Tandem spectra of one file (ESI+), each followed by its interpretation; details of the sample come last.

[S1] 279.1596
279.1579, 100 <C16H23O4+ (precursor)>; 261.2219, 7; 261.1845, 11; 261.1488, 14 <C16H21O3+ loss of H2O>; 261.1129, 8; 243.1384, 12 <C16H19O2+ loss of 2 H2O>; 233.1550, 10 <C15H21O2+ loss of CH2O2>; 233.1174, 8 <C14H17O3+ loss of C2H6O>; 221.1159, 8; 219.1009, 9; 191.1059, 9; 151.0754, 9 <C9H11O2+>; 149.0238, 76 <C8H5O3+>; 137.0966, 14 <C9H13O+>; 123.0809, 15 <C8H11O+>; 111.0806, 7 <C7H11O+>; 111.0444, 7 <C6H7O2+>; 99.0435, 7 <C5H7O2+>
Result: C16H23O4+; most likely C16H22O4 as [M+H]+. No structure assigned. Observed at 1.3 min.
Chance of each structure for C16H22O4 [M+H]+: Dibutyl phthalate, CCCCOC(=O)c1ccccc1C(=O)OCCCC: 0.16; Octyl hydrogen phthalate, CCCCCCCCOC(=O)c1ccccc1C(=O)O: 0.06; MEHP, CCCCC(CC)COC(=O)c1ccccc1C(=O)O: 0.06; Diisobutyl phthalate, CC(C)COC(=O)c1ccccc1C(=O)OCC(C)C: 0.04; other: 0.68

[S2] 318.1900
318.1911, 22 <C15H28NO6+ (precursor)>; 301.1623, 5; 301.1277, 6; 255.1237, 5 <C13H19O5+ loss of C2H9NO>; 169.0864, 10 <C9H13O3+>; 165.0930, 4; 157.0863, 58 <C8H13O3+>; 141.0909, 4 <C8H13O2+>; 127.0759, 4; 125.0591, 5 <C7H9O2+>; 123.0810, 5 <C8H11O+>; 115.0754, 40 <C6H11O2+>; 113.0599, 8 <C6H9O2+>; 109.0649, 6 <C7H9O+>; 101.0600, 13 <C5H9O2+>; 99.0440, 100 <C5H7O2+>; 97.0647, 34 <C6H9O+>; 95.0855, 5 <C7H11+>
Result: C15H28NO6+; most likely C15H24O6 as [M+NH4]+. No structure assigned. Observed at 1.4 min.

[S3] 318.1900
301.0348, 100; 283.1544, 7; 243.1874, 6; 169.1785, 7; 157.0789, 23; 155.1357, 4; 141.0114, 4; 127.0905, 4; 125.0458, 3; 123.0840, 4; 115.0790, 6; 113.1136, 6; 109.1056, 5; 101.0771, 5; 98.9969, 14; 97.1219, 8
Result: Unassigned. Observed at 1.4 min.

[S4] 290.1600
290.1570, 20; 273.1342, 25 <C13H21O6+ loss of NH3>; 267.9902, 10; 266.9949, 6; 255.1239, 8 <C13H19O5+ loss of H2O + NH3>; 237.1128, 11 <C13H17O4+ loss of 2 H2O + NH3>; 227.1282, 40 <C12H19O4+ loss of CH5NO2>; 209.1173, 3; 185.1176, 18 <C10H17O3+>; 169.0864, 100 <C9H13O3+>; 167.1073, 21 <C10H15O2+>; 157.1232, 4; 139.1124, 8 <C9H15O+>; 127.0757, 25 <C7H11O2+>; 111.0442, 5 <C6H7O2+>; 109.0651, 3; 101.0600, 7 <C5H9O2+>
Result: Ion formula C13H24NO6+; adduct and structure open. Observed at 1.4 min.

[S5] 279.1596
279.1580, 100 <C16H23O4+ (precursor)>; 261.1839, 8; 261.1487, 16 <C16H21O3+ loss of H2O>; 261.1116, 8; 243.1378, 11 <C16H19O2+ loss of 2 H2O>; 233.1533, 7 <C15H21O2+ loss of CH2O2>; 233.1168, 10 <C14H17O3+ loss of C2H6O>; 221.1167, 10; 191.1057, 6; 151.0748, 7 <C9H11O2+>; 149.0237, 80 <C8H5O3+>; 137.0961, 9 <C9H13O+>; 123.1170, 6 <C9H15+>; 123.0805, 13 <C8H11O+>; 121.1017, 9 <C9H13+>; 111.0441, 8 <C6H7O2+>; 109.1012, 13 <C8H13+>; 109.0644, 8 <C7H9O+>
Result: C16H23O4+; most likely C16H22O4 as [M+H]+. No structure assigned. Observed at 1.5 min.
Chance of each structure for C16H22O4 [M+H]+: Dibutyl phthalate, CCCCOC(=O)c1ccccc1C(=O)OCCCC: 0.30; Octyl hydrogen phthalate, CCCCCCCCOC(=O)c1ccccc1C(=O)O: 0.05; other: 0.65

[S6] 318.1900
318.1916, 25 <C15H28NO6+ (precursor)>; 203.0918, 5 <C9H15O5+>; 189.0492, 4; 169.0863, 9 <C9H13O3+>; 157.0863, 50 <C8H13O3+>; 145.0509, 4; 141.0912, 5 <C8H13O2+>; 137.0968, 6 <C9H13O+>; 127.0751, 7 <C7H11O2+>; 125.0592, 6 <C7H9O2+>; 123.0806, 9 <C8H11O+>; 115.0755, 36 <C6H11O2+>; 113.0597, 4 <C6H9O2+>; 111.0443, 4; 101.0599, 10 <C5H9O2+>; 99.0440, 100 <C5H7O2+>; 97.0647, 37 <C6H9O+>; 95.0851, 5 <C7H11+>
Result: C15H28NO6+; most likely C15H24O6 as [M+NH4]+. No structure assigned. Observed at 1.6 min.

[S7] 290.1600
290.1563, 16; 277.9858, 5; 273.1343, 22 <C13H21O6+ loss of NH3>; 267.9893, 9; 266.9931, 5; 255.1242, 7 <C13H19O5+ loss of H2O + NH3>; 237.1126, 11 <C13H17O4+ loss of 2 H2O + NH3>; 227.1286, 38 <C12H19O4+ loss of CH5NO2>; 209.1183, 4 <C12H17O3+ loss of CH7NO3>; 185.1176, 20 <C10H17O3+>; 169.0865, 100 <C9H13O3+>; 167.1073, 20 <C10H15O2+>; 139.1124, 8 <C9H15O+>; 127.0756, 20 <C7H11O2+>; 111.0441, 5 <C6H7O2+>; 109.0650, 4 <C7H9O+>; 101.0600, 8 <C5H9O2+>
Result: Ion formula C13H24NO6+; adduct and structure open. Observed at 1.6 min.

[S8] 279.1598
279.1578, 100 <C16H23O4+ (precursor)>; 261.1859, 9; 261.1478, 12; 261.1106, 11; 243.1386, 8 <C16H19O2+ loss of 2 H2O>; 233.1542, 8 <C15H21O2+ loss of CH2O2>; 233.1173, 9 <C14H17O3+ loss of C2H6O>; 221.1158, 13; 219.1398, 7; 191.1059, 11; 175.1122, 7 <C12H15O+>; 151.1121, 11 <C10H15O+>; 149.0237, 82 <C8H5O3+>; 137.0960, 12 <C9H13O+>; 123.0805, 11 <C8H11O+>; 121.1014, 8 <C9H13+>; 111.0440, 7 <C6H7O2+>; 109.1010, 15 <C8H13+>
Result: C16H23O4+; most likely C16H22O4 as [M+H]+. No structure assigned. Likely class: Benzene and substituted derivatives. Observed at 1.7 min.
Chance of each structure for C16H22O4 [M+H]+: Dibutyl phthalate, CCCCOC(=O)c1ccccc1C(=O)OCCCC: 0.30; Diisobutyl phthalate, CC(C)COC(=O)c1ccccc1C(=O)OCC(C)C: 0.07; MEHP, CCCCC(CC)COC(=O)c1ccccc1C(=O)O: 0.06; Octyl hydrogen phthalate, CCCCCCCCOC(=O)c1ccccc1C(=O)O: 0.05; other: 0.52

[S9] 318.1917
201.9233, 4; 189.0484, 4; 169.0869, 6 <C9H13O3+>; 157.0861, 46 <C8H13O3+>; 145.0499, 4 <C6H9O4+>; 127.0754, 4 <C7H11O2+>; 125.0603, 4 <C7H9O2+>; 123.0809, 8 <C8H11O+>; 115.0755, 40 <C6H11O2+>; 113.0594, 8 <C6H9O2+>; 111.0799, 5 <C7H11O+>; 111.0444, 5 <C6H7O2+>; 109.0641, 5 <C7H9O+>; 101.0597, 14 <C5H9O2+>; 99.9761, 4; 99.0441, 100 <C5H7O2+>; 97.0648, 40 <C6H9O+>; 95.0854, 7 <C7H11+>
Result: C15H28NO6+; most likely C15H24O6 as [M+NH4]+. No structure assigned. Observed at 1.8 min.

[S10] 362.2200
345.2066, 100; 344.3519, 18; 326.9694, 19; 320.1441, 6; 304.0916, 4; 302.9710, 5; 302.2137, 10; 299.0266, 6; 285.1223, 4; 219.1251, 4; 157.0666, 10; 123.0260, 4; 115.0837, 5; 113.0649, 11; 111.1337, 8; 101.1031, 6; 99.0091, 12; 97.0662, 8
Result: No annotation. Observed at 1.8 min.

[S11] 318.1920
283.1163, 4; 189.0514, 4; 179.1064, 4; 169.0865, 5 <C9H13O3+>; 165.0915, 5 <C10H13O2+>; 157.0863, 42 <C8H13O3+>; 153.0924, 4; 145.0505, 6 <C6H9O4+>; 141.0911, 4 <C8H13O2+>; 125.0597, 5 <C7H9O2+>; 115.0756, 36 <C6H11O2+>; 113.0598, 8 <C6H9O2+>; 111.0807, 5 <C7H11O+>; 111.0439, 4; 109.0646, 5 <C7H9O+>; 101.0598, 13 <C5H9O2+>; 99.0441, 100 <C5H7O2+>; 97.0648, 48 <C6H9O+>
Result: C15H28NO6+; most likely C15H24O6 as [M+NH4]+. No structure assigned. Observed at 2.0 min.

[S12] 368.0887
368.0887, 100 <C16H16F2N3O3S+ (precursor)>; 335.1089, 10 <C16H15F2N3O3+•>; 334.1008, 3 <C16H14F2N3O3+ loss of H2S>; 292.1897, 3; 185.0528, 5 <C8H7F2N2O+ (*c1nc2cc(OC(F)F)ccc2[nH]1)>; 184.0433, 47; 152.0711, 91; 140.0712, 5; 122.0605, 20 <C7H8NO+>; 92.0495, 10 <C6H6N+>
Result: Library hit: Pantoprazole sulfide; C16H15F2N3O3S; [M+H]+; COc1ccnc(CSc2nc3cc(OC(F)F)ccc3[nH]2)c1OC. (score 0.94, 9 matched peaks). Observed at 2.8 min.

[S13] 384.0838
384.0835, 100 <C16H16F2N3O4S+ (precursor)>; 351.1037, 9; 308.2319, 8; 201.0471, 6; 200.0381, 42 <C8H10NO3S+>; 184.0430, 41; 170.0813, 5; 168.0659, 8; 153.0789, 26 <C8H11NO2+•>; 152.0710, 77 <C8H10NO2+>; 138.0554, 64 <C7H8NO2+>; 128.9539, 5; 122.0602, 16 <C7H8NO+>; 120.0532, 3; 119.0492, 11; 111.0445, 3; 107.0727, 5; 92.0494, 8 <C6H6N+>
Result: C16H15F2N3O4S, [M+H]+: Pantoprazole or an isomer (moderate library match). COc1ccnc(C[S+]([O-])c2nc3cc(OC(F)F)ccc3[nH]2)c1OC. Compound class: Organoheterocyclic compounds / Benzimidazoles. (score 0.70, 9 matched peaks). Observed at 3.0 min.

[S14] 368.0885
368.0886, 100 <C16H16F2N3O3S+ (precursor)>; 335.1089, 9 <C16H15F2N3O3+•>; 334.1010, 4 <C16H14F2N3O3+ loss of H2S>; 185.0528, 5 <C8H7F2N2O+ (*c1nc2cc(OC(F)F)ccc2[nH]1)>; 184.0432, 47 <C8H10NO2S+ (*SCc1nccc(OC)c1OC)>; 152.0711, 88 <C8H10NO2+ (*Cc1nccc(OC)c1OC)>; 140.0711, 5; 122.0604, 19 <C7H8NO+>; 92.0495, 10 <C6H6N+>
Result: Pantoprazole sulfide, C16H15F2N3O3S, [M+H]+, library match (level 2). SMILES COc1ccnc(CSc2nc3cc(OC(F)F)ccc3[nH]2)c1OC Stereochemistry is not determined. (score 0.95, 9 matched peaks). Observed at 3.0 min.

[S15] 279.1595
279.1564, 34; 261.1860, 10; 261.1500, 5 <C16H21O3+ loss of H2O>; 243.1401, 4; 149.0238, 100 <C8H5O3+>; 123.0805, 5 <C8H11O+>; 121.1013, 4; 109.1013, 4
Result: C16H23O4+; most likely C16H22O4 as [M+H]+. No structure assigned. Likely class: Benzene and substituted derivatives. Observed at 3.8 min.
Chance of each structure for C16H22O4 [M+H]+: Dibutyl phthalate, CCCCOC(=O)c1ccccc1C(=O)OCCCC: 0.10; Diisobutyl phthalate, CC(C)COC(=O)c1ccccc1C(=O)OCC(C)C: 0.04; Octyl hydrogen phthalate, CCCCCCCCOC(=O)c1ccccc1C(=O)O: 0.04; other: 0.82

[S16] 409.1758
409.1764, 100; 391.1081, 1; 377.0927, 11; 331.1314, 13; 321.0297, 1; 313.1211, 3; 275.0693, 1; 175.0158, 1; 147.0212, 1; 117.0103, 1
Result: Unassigned. Observed at 3.9 min.

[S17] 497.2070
497.2006, 4; 447.1710, 12 <C20H33O7P2+ loss of CH6O2>; 441.1357, 3; 440.1328, 6; 419.2203, 15; 409.1188, 4 <C16H27O8P2+ loss of C5H12O>; 401.2101, 52 <C20H34O6P+ loss of CH5O3P>; 391.1081, 7; 370.1870, 5; 301.1572, 37 <C15H26O4P+>; 245.0945, 100 <C11H18O4P+>; 241.0633, 13 <C11H14O4P+>; 197.0580, 50 <C6H14O5P+>; 189.0316, 21 <C7H10O4P+>; 167.0472, 8 <C5H12O4P+>; 149.0366, 6 <C5H10O3P+>; 101.0598, 3; 97.0049, 17 <CH6O3P+>
Result: Ion formula probably C21H39O9P2+. Observed at 4.3 min.

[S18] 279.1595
279.1582, 15 <C16H23O4+ (precursor)>; 261.2217, 7; 261.1831, 5; 251.0712, 11; 243.2113, 3; 223.0759, 25; 209.0962, 6 <C15H13O+ loss of CH10O3>; 195.0801, 3; 151.1125, 3; 149.1336, 4 <C11H17+>; 149.0238, 100 <C8H5O3+>; 137.0966, 9 <C9H13O+>; 135.1172, 4; 123.1170, 4 <C9H15+>; 121.1013, 6 <C9H13+>; 109.1015, 4 <C8H13+>; 95.0856, 3
Result: C16H23O4+; most likely C16H22O4 as [M+H]+. No structure assigned. Likely class: Benzene and substituted derivatives. Observed at 4.7 min.
Chance of each structure for C16H22O4 [M+H]+: Dibutyl phthalate, CCCCOC(=O)c1ccccc1C(=O)OCCCC: 0.12; Octyl hydrogen phthalate, CCCCCCCCOC(=O)c1ccccc1C(=O)O: 0.03; Diisobutyl phthalate, CC(C)COC(=O)c1ccccc1C(=O)OCC(C)C: 0.03; other: 0.82

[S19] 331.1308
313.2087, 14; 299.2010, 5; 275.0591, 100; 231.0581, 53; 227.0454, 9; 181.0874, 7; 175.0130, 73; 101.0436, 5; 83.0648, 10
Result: Not annotated. Observed at 4.7 min.

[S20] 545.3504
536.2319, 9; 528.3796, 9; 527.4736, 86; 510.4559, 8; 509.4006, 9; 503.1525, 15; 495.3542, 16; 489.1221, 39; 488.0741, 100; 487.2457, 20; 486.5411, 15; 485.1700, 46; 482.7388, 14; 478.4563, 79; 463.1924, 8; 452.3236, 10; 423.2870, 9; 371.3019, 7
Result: Not annotated. Observed at 4.9 min.

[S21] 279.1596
279.1556, 10; 261.1865, 3; 149.0238, 100 <C8H5O3+>; 109.1011, 4 <C8H13+>
Result: Level 3: C16H22O4 | [M+H]+ | Dibutyl phthalate or isomer | CCCCOC(=O)c1ccccc1C(=O)OCCCC. (Benzenoids > Benzene and substituted derivatives). Observed at 5.3 min.

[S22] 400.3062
277.2170, 12; 271.1547, 100 <C14H23O5+>; 233.1909, 8; 227.1288, 5 <C12H19O4+>; 213.0540, 3; 209.1178, 17 <C12H17O3+>; 183.1021, 6 <C10H15O3+>; 177.1126, 6; 165.0915, 58 <C10H13O2+>; 147.0809, 6 <C10H11O+>; 133.0863, 30; 121.0650, 49 <C8H9O+>; 93.0697, 3
Result: Ion formula C22H42NO5+; adduct and structure open. Observed at 6.2 min.

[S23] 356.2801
227.1284, 100 <C12H19O4+>; 209.1181, 5; 165.0915, 47 <C10H13O2+>; 147.0808, 4; 139.0758, 5 <C8H11O2+>; 133.0864, 14; 121.0650, 35 <C8H9O+>
Result: Ion formula C20H38NO4+; adduct and structure open. Likely class: Benzene and substituted derivatives. Observed at 6.4 min.

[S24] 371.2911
228.2329, 9 <C14H30NO+>; 161.0925, 15 <C6H13N2O3+>; 144.0658, 100 <C6H10NO3+>; 143.0820, 37 <C6H11N2O2+>
Result: Ion formula C20H39N2O4+; adduct and structure open. Likely class: Carboxylic acids and derivatives. Observed at 6.8 min.

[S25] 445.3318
445.3326, 42 <C28H45O4+ (precursor)>; 427.3219, 66 <C28H43O3+ loss of H2O>; 409.3117, 15 <C28H41O2+ loss of 2 H2O>; 395.2953, 100 <C27H39O2+ loss of CH6O2>; 377.2847, 32 <C27H37O+ loss of CH8O3>; 367.3004, 40 <C26H39O+ loss of C2H6O3>; 331.2646, 6 <C22H35O2+>; 297.2221, 16 <C21H29O+>; 271.2067, 7 <C19H27O+>; 269.1906, 23 <C19H25O+>; 251.2002, 8 <C16H27O2+>; 229.1592, 6 <C16H21O+>; 215.1436, 7 <C15H19O+>; 177.1279, 38 <C12H17O+>; 159.1173, 6 <C12H15+>; 109.1013, 7 <C8H13+>; 109.0649, 7; 97.0648, 40 <C6H9O+>
Result: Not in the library, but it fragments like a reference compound (CC(CCCC(C)C1CCC2C3C(O)CC4=CC(=O)CCC4(C)C3CCC12C)C(=O)O) offset by +14.0157 = +CH2. That gives C28H44O4 ([M+H]+). Likely change: one more CH2 (methylated form or homolog). Treat the relationship as a lead only. Observed at 7.0 min.

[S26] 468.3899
283.1758, 61 <C12H27O7+>; 239.1495, 10 <C10H23O6+>; 195.1232, 9 <C8H19O5+>; 177.1126, 30; 133.0863, 100; 120.9957, 9
Result: C24H54NO7+; most likely C24H50O7 as [M+NH4]+. No structure assigned. Likely class: Organooxygen compounds. Observed at 7.1 min.
Chance of each structure for C24H50O7 [M+NH4]+: Hexaethylene glycol monododecyl ether, CCCCCCCCCCCCOCCOCCOCCOCCOCCOCCO: 0.30; CCCCCCCCCCC(C)OCCOCCOCCOCCOCCOCCO (in silico): 0.07; CC(C)CC(C)CC(CC(C)C)OCCOCCOCCOCCOCCOCCO: 0.07; other: 0.56

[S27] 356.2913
356.2921, 68 <C19H38N3O3+ (precursor)>; 146.0929, 100 <C5H12N3O2+>; 128.0822, 6 <C5H10N3O+>; 104.0708, 11 <C4H10NO2+>
Result: C19H38N3O3+; most likely C19H37N3O3 as [M+H]+. No structure assigned. Observed at 8.2 min.
Chance of each structure for C19H37N3O3 [M+H]+: CCCCCCCCCCCCCC(=O)NC(=N)N(C)CC(=O)OC (in silico): 0.15; other: 0.85

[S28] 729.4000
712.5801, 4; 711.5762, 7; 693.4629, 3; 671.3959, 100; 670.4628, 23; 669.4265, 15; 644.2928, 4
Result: Not annotated. Observed at 8.8 min.

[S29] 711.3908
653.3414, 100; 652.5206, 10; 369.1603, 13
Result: Unassigned. Observed at 9.8 min.

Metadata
Organism or sample type: Homo sapiens
Mass spectrometer: LTQ Velos ETD
Study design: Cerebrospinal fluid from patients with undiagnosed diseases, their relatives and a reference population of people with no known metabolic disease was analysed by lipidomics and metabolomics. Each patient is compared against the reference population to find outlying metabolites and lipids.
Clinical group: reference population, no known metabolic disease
Material: cerebrospinal fluid
Method: LC-MS/MS lipidomics, positive mode
Study: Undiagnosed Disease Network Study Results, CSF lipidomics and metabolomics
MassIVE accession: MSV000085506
